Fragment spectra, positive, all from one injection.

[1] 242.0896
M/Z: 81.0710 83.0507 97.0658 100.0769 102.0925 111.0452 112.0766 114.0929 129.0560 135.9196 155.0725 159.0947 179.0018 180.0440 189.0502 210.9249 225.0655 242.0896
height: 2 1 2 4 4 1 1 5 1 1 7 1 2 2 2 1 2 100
ion: [C6H9+] [C5H7O+] [C6H9O+] [C5H10NO+] - [C6H7O2+] [C6H10NO+] - - - - - - [C10H7NNaO+] - - [C11H10N2NaO2+] [C11H13N3NaO2+ (precursor)]
Interpretation: The ion is C11H13N3NaO2+. This ion alone may not settle the call. It comes off at 112 s.

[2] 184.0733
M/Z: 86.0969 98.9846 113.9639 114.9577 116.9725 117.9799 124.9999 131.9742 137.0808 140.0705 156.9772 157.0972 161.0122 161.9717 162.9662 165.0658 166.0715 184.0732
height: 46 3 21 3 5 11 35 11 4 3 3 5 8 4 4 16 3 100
ion: [C5H12N+] [H4O4P+] - - - - [C2H6O4P+] - - - - - - - - - - [C5H15NO4P+ (precursor)]
Interpretation: The ion is C5H15NO4P+. Class: Organic phosphoric acids and derivatives. It comes off at 23 s.

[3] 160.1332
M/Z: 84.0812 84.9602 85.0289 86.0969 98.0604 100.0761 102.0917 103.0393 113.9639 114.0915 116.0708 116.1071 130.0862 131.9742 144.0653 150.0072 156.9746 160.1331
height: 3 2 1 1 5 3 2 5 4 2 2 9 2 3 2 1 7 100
ion: [C5H10N+] - [C4H5O2+] [C5H12N+] [C5H8NO+] [C5H10NO+] [C5H12NO+] - - [C6H12NO+] [C5H10NO2+] [C6H14NO+] [C6H12NO2+] - - - - [C8H18NO2+ (precursor)]
Interpretation: The ion is C8H18NO2+. It comes off at 18 s.

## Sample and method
Organism: Homo sapiens
Mass spectrometer: Q Exactive
Study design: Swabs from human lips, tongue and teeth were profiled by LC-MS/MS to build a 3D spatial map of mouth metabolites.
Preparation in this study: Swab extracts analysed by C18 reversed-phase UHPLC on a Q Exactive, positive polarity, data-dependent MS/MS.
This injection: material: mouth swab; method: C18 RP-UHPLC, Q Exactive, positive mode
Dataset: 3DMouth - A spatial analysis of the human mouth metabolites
Tags: Human, Swab, Mouth, Teeth
MassIVE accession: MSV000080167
